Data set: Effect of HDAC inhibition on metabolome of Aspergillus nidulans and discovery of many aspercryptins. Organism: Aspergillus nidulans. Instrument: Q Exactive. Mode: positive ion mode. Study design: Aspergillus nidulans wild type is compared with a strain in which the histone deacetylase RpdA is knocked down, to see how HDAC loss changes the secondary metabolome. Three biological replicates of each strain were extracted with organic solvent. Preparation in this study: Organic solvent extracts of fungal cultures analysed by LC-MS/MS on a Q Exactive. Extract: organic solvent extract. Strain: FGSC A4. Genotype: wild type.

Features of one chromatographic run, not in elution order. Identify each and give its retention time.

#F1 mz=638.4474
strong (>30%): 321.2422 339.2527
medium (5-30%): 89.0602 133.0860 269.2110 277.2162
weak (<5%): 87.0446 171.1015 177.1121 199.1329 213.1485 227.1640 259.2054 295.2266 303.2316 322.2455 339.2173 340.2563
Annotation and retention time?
Ion C32H64NO11+, likely [M+NH4]+ of C32H60O11; structure open. Eluted at 41.4 min.
Peak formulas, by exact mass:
- 339.2527 C20H35O4+
- 321.2422 C20H33O3+
- 303.2316 C20H31O2+
- 295.2266 C18H31O3+
- 277.2162 C18H29O2+
- 269.2110 C16H29O3+
- 259.2054 C18H27O+
- 177.1121 C8H17O4+
- 133.0860 C6H13O3+
- 89.0602 C4H9O2+

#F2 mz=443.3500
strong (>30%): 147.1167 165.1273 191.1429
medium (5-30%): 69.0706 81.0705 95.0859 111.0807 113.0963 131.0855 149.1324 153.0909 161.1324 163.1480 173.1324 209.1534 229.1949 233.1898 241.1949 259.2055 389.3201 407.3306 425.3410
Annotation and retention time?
Ion formula C29H47O3+; adduct and structure open. Eluted at 41.7 min.
Peak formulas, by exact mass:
- 425.3410 C29H45O2+ (loss of H2O)
- 407.3306 C29H43O+ (loss of 2 H2O)
- 389.3201 C29H41+ (loss of 3 H2O)
- 259.2055 C18H27O+
- 241.1949 C18H25+
- 233.1898 C16H25O+
- 229.1949 C17H25+
- 209.1534 C13H21O2+
- 191.1429 C13H19O+
- 173.1324 C13H17+
- 165.1273 C11H17O+
- 163.1480 C12H19+
- 161.1324 C12H17+
- 153.0909 C9H13O2+
- 149.1324 C11H17+
- 147.1167 C11H15+
- 131.0855 C10H11+
- 113.0963 C7H13O+
- 111.0807 C7H11O+
- 95.0859 C7H11+
- 81.0705 C6H9+
- 69.0706 C5H9+

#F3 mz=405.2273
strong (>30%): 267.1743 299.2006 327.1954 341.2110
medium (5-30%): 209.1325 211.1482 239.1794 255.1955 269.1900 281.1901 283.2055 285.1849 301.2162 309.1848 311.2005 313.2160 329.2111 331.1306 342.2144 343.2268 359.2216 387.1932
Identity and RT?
Ion C23H33O6+, likely [M+H]+ of C23H32O6; structure open. Eluted at 41.3 min.
Peak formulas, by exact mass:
- 359.2216 C22H31O4+ (loss of CH2O2)
- 343.2268 C22H31O3+ (loss of CH2O3)
- 341.2110 C22H29O3+ (loss of CH2O2 + H2O)
- 329.2111 C21H29O3+ (loss of C2H4O3)
- 327.1954 C21H27O3+ (loss of C2H6O3)
- 313.2160 C21H29O2+ (loss of C2H4O4)
- 311.2005 C21H27O2+ (loss of C2H6O4)
- 309.1848 C21H25O2+ (loss of C2H8O4)
- 301.2162 C20H29O2+
- 299.2006 C20H27O2+
- 285.1849 C19H25O2+
- 283.2055 C20H27O+
- 281.1901 C20H25O+
- 269.1900 C19H25O+
- 267.1743 C19H23O+
- 255.1955 C15H27O3+
- 239.1794 C18H23+
- 211.1482 C16H19+
- 209.1325 C16H17+

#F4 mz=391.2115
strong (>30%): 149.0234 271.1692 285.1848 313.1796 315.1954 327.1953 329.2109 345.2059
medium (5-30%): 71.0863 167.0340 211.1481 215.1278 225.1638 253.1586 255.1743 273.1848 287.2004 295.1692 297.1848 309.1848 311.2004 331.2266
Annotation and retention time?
Ion formula C22H31O6+; adduct and structure open. Eluted at 41.4 min.
Peak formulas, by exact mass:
- 345.2059 C21H29O4+ (loss of CH2O2)
- 329.2109 C21H29O3+ (loss of CH2O3)
- 327.1953 C21H27O3+ (loss of CH2O2 + H2O)
- 315.1954 C20H27O3+ (loss of C2H4O3)
- 313.1796 C20H25O3+ (loss of C2H6O3)
- 311.2004 C21H27O2+ (loss of CH4O4)
- 309.1848 C21H25O2+ (loss of CH6O4)
- 297.1848 C20H25O2+ (loss of C2H6O4)
- 295.1692 C20H23O2+ (loss of C2H8O4)
- 287.2004 C19H27O2+
- 285.1848 C19H25O2+
- 273.1848 C18H25O2+
- 271.1692 C18H23O2+
- 255.1743 C18H23O+
- 253.1586 C18H21O+
- 225.1638 C17H21+
- 215.1278 C11H19O4+
- 211.1481 C16H19+
- 167.0340 C8H7O4+
- 149.0234 C8H5O3+
- 71.0863 C5H11+

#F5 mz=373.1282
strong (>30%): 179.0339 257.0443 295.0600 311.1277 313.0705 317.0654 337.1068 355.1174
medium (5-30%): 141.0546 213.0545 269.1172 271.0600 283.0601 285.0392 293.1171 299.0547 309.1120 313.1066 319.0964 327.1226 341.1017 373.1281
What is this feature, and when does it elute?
Ion formula C20H21O7+; adduct and structure open. Eluted at 41.2 min.
Peak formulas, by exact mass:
- 373.1281 C20H21O7+ precursor
- 355.1174 C20H19O6+ (loss of H2O)
- 341.1017 C19H17O6+ (loss of CH4O)
- 337.1068 C20H17O5+ (loss of 2 H2O)
- 327.1226 C19H19O5+ (loss of CH2O2)
- 319.0964 C20H15O4+ (loss of 3 H2O)
- 317.0654 C16H13O7+ (loss of C4H8)
- 313.1066 C18H17O5+ (loss of C2H4O2)
- 313.0705 C17H13O6+ (loss of C3H8O)
- 311.1277 C19H19O4+ (loss of CH2O3)
- 309.1120 C19H17O4+ (loss of CH2O2 + H2O)
- 299.0547 C16H11O6+ (loss of C4H10O)
- 295.0600 C17H11O5+ (loss of C3H10O2)
- 293.1171 C19H17O3+ (loss of CH4O4)
- 285.0392 C15H9O6+ (loss of C5H12O)
- 283.0601 C16H11O5+ (loss of C4H10O2)
- 271.0600 C15H11O5+
- 269.1172 C17H17O3+
- 257.0443 C14H9O5+
- 213.0545 C13H9O3+
- 179.0339 C9H7O4+
- 141.0546 C7H9O3+

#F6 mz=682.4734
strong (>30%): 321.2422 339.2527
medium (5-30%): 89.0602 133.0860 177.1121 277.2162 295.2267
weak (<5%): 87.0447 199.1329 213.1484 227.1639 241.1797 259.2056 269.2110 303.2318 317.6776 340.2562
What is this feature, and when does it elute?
Ion C34H68NO12+, likely [M+NH4]+ of C34H64O12; structure open. Eluted at 41.8 min.
Peak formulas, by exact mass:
- 339.2527 C20H35O4+
- 321.2422 C20H33O3+
- 295.2267 C18H31O3+
- 277.2162 C18H29O2+
- 269.2110 C16H29O3+
- 259.2056 C18H27O+
- 177.1121 C8H17O4+
- 133.0860 C6H13O3+
- 89.0602 C4H9O2+

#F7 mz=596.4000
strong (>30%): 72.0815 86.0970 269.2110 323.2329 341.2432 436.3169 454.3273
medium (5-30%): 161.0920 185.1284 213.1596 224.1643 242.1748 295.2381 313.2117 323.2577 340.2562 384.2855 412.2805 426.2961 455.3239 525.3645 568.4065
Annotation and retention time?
Ion C30H54N5O7+, likely [M+H]+ of C30H53N5O7; structure open. Eluted at 41.6 min.
Peak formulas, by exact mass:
- 568.4065 C29H54N5O6+ (loss of CO)
- 525.3645 C27H49N4O6+ (loss of C3H5NO)
- 455.3239 C23H43N4O5+
- 454.3273 C24H44N3O5+
- 436.3169 C24H42N3O4+
- 426.2961 C22H40N3O5+
- 412.2805 C21H38N3O5+
- 384.2855 C20H38N3O4+
- 340.2562 C13H34N5O5+
- 323.2329 C18H31N2O3+
- 295.2381 C17H31N2O2+
- 269.2110 C16H29O3+
- 242.1748 C13H24NO3+
- 224.1643 C13H22NO2+
- 213.1596 C11H21N2O2+
- 185.1284 C9H17N2O2+
- 161.0920 C6H13N2O3+
- 86.0970 C5H12N+
- 72.0815 C4H10N+

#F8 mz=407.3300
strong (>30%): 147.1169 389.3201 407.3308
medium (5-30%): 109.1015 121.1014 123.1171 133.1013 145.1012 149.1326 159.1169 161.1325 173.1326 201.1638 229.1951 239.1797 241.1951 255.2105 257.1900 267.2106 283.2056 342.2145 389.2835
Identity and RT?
Tentative composition C29H43O+. Eluted at 41.9 min.
Peak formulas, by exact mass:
- 407.3308 C29H43O+ precursor
- 389.3201 C29H41+ (loss of H2O)
- 283.2056 C20H27O+
- 267.2106 C20H27+
- 257.1900 C18H25O+
- 255.2105 C19H27+
- 241.1951 C18H25+
- 239.1797 C18H23+
- 229.1951 C17H25+
- 201.1638 C15H21+
- 173.1326 C13H17+
- 161.1325 C12H17+
- 159.1169 C12H15+
- 149.1326 C11H17+
- 147.1169 C11H15+
- 145.1012 C11H13+
- 133.1013 C10H13+
- 123.1171 C9H15+
- 121.1014 C9H13+
- 109.1015 C8H13+

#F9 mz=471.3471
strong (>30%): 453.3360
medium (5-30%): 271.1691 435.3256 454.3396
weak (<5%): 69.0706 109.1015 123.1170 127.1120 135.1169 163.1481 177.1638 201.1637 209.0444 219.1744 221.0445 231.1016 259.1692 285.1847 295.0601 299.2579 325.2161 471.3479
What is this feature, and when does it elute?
Ion formula C30H47O4+; adduct and structure open. Eluted at 42.4 min.
Peak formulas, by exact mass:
- 471.3479 C30H47O4+ precursor
- 453.3360 C30H45O3+ (loss of H2O)
- 435.3256 C30H43O2+ (loss of 2 H2O)
- 285.1847 C19H25O2+
- 271.1691 C18H23O2+
- 231.1016 C14H15O3+
- 201.1637 C15H21+

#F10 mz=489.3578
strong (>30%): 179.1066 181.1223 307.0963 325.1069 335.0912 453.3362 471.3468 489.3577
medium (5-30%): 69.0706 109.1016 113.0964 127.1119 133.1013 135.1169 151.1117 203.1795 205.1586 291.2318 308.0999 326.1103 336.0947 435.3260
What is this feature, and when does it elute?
Ion formula C30H49O5+; adduct and structure open. Eluted at 42.9 min.
Peak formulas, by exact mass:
- 489.3577 C30H49O5+ precursor
- 471.3468 C30H47O4+ (loss of H2O)
- 453.3362 C30H45O3+ (loss of 2 H2O)
- 435.3260 C30H43O2+ (loss of 3 H2O)
- 291.2318 C19H31O2+
- 205.1586 C14H21O+
- 203.1795 C15H23+
- 181.1223 C11H17O2+
- 179.1066 C11H15O2+
- 151.1117 C10H15O+
- 135.1169 C10H15+
- 133.1013 C10H13+
- 127.1119 C8H15O+
- 113.0964 C7H13O+
- 109.1016 C8H13+
- 69.0706 C5H9+

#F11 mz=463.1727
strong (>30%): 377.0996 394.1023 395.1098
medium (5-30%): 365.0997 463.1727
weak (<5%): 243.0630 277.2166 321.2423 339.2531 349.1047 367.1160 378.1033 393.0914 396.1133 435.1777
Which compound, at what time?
Ion C25H28NaO7+, likely [M+Na]+ of C25H28O7; structure open. Eluted at 41.2 min.
Peak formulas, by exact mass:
- 463.1727 C25H28NaO7+ precursor
- 395.1098 C20H20NaO7+ (loss of C5H8)
- 394.1023 C20H19NaO7+•
- 377.0996 C20H18NaO6+ (loss of C5H10O)
- 365.0997 C19H18NaO6+ (loss of C6H10O)

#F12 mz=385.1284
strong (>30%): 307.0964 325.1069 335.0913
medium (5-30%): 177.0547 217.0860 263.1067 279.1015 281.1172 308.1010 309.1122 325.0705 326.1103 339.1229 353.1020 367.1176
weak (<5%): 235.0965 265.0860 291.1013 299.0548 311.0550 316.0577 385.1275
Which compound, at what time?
Ion C21H21O7+, likely [M+H]+ of C21H20O7; structure open. Eluted at 42.9 min.
Peak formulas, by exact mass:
- 385.1275 C21H21O7+ precursor
- 367.1176 C21H19O6+ (loss of H2O)
- 353.1020 C20H17O6+ (loss of CH4O)
- 339.1229 C20H19O5+ (loss of CH2O2)
- 335.0913 C20H15O5+ (loss of CH6O2)
- 325.1069 C19H17O5+ (loss of C2H4O2)
- 325.0705 C18H13O6+ (loss of C3H8O)
- 311.0550 C17H11O6+ (loss of C4H10O)
- 309.1122 C19H17O4+ (loss of C2H4O3)
- 307.0964 C19H15O4+ (loss of C2H6O3)
- 299.0548 C16H11O6+ (loss of C5H10O)
- 291.1013 C19H15O3+ (loss of C2H6O4)
- 281.1172 C18H17O3+
- 279.1015 C18H15O3+
- 265.0860 C17H13O3+
- 263.1067 C18H15O2+
- 235.0965 C13H15O4+
- 217.0860 C13H13O3+
- 177.0547 C10H9O3+

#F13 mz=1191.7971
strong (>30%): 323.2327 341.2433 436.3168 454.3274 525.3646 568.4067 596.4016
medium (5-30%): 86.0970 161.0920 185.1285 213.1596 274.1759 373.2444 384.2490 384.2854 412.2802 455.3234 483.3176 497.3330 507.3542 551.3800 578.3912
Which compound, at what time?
Ion formula C60H107N10O14+; adduct and structure open. Class: Peptidomimetics. Eluted at 42.4 min.
Peak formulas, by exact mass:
- 274.1759 C12H24N3O4+
- 213.1596 C11H21N2O2+
- 185.1285 C9H17N2O2+
- 161.0920 C6H13N2O3+
- 86.0970 C5H12N+
Possible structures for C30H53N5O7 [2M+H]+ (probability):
- CCCCCCCCC1CC(=O)NCC(=O)NC(C(C)C)C(=O)NC(CC(C)C)C(=O)NC(C)C(=O)NC(C)C(=O)O1 (in silico) (0.12)
- emericellamide D, CCCCCCC(C)C1CC(=O)NCC(=O)NC(C(C)C)C(=O)NC(CC(C)C)C(=O)NC(C)C(=O)NC(C)C(=O)O1 (0.11)
- emericellamide C, CCCCCCCC1OC(=O)C(C)NC(=O)C(C)NC(=O)C(CC(C)C)NC(=O)C(C(C)C)NC(=O)CNC(=O)C1C (0.04)
- other (0.73)

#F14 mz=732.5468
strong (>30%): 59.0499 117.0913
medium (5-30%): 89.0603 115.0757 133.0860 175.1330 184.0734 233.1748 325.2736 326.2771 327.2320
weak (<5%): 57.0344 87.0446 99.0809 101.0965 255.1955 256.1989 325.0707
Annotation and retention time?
PPG (12), CC(O)COC(C)COC(C)COC(C)COC(C)COC(C)COC(C)COC(C)COC(C)COC(C)COC(C)COC(C)CO; C36H74O13, [M+NH4]+. No standard was run. Class: Organooxygen compounds. Eluted at 42.5 min.
Peak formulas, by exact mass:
- 327.2320 C22H31O2+
- 325.2736 C20H37O3+
- 255.1955 C15H27O3+
- 233.1748 C12H25O4+
- 184.0734 C9H12O4+•
- 175.1330 C9H19O3+
- 133.0860 C6H13O3+
- 117.0913 C6H13O2+
- 115.0757 C6H11O2+
- 99.0809 C6H11O+
- 89.0603 C4H9O2+ from *COC(C)CO
- 59.0499 C3H7O+
- 57.0344 C3H5O+
Possible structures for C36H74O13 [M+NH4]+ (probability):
- PPG (12), CC(O)COC(C)COC(C)COC(C)COC(C)COC(C)COC(C)COC(C)COC(C)COC(C)COC(C)COC(C)CO (0.92)
- other (0.08)

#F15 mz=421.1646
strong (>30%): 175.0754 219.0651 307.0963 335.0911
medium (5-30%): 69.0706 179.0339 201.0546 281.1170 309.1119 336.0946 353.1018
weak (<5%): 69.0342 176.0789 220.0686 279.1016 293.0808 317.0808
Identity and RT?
Ion formula C25H25O6+; adduct and structure open. Eluted at 41.4 min.
Peak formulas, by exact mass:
- 353.1018 C20H17O6+ (loss of C5H8)
- 335.0911 C20H15O5+ (loss of C5H10O)
- 309.1119 C19H17O4+
- 307.0963 C19H15O4+
- 281.1170 C18H17O3+
- 219.0651 C12H11O4+
- 201.0546 C12H9O3+
- 179.0339 C9H7O4+
- 175.0754 C11H11O2+
- 69.0706 C5H9+

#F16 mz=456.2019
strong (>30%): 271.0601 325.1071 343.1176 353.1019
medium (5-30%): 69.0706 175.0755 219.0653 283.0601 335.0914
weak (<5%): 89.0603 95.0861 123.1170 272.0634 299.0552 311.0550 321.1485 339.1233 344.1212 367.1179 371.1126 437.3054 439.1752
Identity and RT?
Ion formula C25H30NO7+; adduct and structure open. Eluted at 41.5 min.
Peak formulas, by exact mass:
- 353.1019 C20H17O6+
- 343.1176 C19H19O6+
- 325.1071 C19H17O5+
- 321.1485 C21H21O3+
- 283.0601 C16H11O5+
- 271.0601 C15H11O5+
- 219.0653 C12H11O4+
- 175.0755 C11H11O2+
- 69.0706 C5H9+

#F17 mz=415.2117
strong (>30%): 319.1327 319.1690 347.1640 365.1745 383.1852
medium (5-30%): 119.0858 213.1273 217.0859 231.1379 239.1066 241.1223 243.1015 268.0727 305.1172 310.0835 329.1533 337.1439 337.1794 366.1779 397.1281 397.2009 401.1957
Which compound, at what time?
Ion formula C24H31O6+; adduct and structure open. Eluted at 41.5 min.
Peak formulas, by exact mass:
- 401.1957 C23H29O6+ (loss of CH2)
- 397.2009 C24H29O5+ (loss of H2O)
- 383.1852 C23H27O5+ (loss of CH4O)
- 365.1745 C23H25O4+ (loss of CH6O2)
- 347.1640 C23H23O3+ (loss of CH8O3)
- 337.1794 C22H25O3+ (loss of C2H6O3)
- 337.1439 C21H21O4+ (loss of C3H10O2)
- 329.1533 C23H21O2+ (loss of CH10O4)
- 319.1690 C22H23O2+ (loss of C2H8O4)
- 319.1327 C21H19O3+ (loss of C3H12O3)
- 243.1015 C15H15O3+
- 241.1223 C16H17O2+
- 239.1066 C16H15O2+
- 231.1379 C15H19O2+
- 217.0859 C13H13O3+
- 213.1273 C15H17O+
- 119.0858 C9H11+

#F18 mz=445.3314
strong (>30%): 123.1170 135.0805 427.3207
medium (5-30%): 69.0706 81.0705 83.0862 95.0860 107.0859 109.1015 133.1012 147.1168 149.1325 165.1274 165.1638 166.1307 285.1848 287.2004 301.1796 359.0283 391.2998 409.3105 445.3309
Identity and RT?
Ion formula C28H45O4+; adduct and structure open. Eluted at 42.6 min.
Peak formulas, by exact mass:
- 445.3309 C28H45O4+ precursor
- 427.3207 C28H43O3+ (loss of H2O)
- 409.3105 C28H41O2+ (loss of 2 H2O)
- 391.2998 C28H39O+ (loss of 3 H2O)
- 301.1796 C19H25O3+
- 287.2004 C19H27O2+
- 285.1848 C19H25O2+
- 165.1638 C12H21+
- 165.1274 C11H17O+
- 149.1325 C11H17+
- 147.1168 C11H15+
- 135.0805 C9H11O+
- 133.1012 C10H13+
- 123.1170 C9H15+
- 109.1015 C8H13+
- 107.0859 C8H11+
- 95.0860 C7H11+
- 83.0862 C6H11+
- 81.0705 C6H9+
- 69.0706 C5H9+
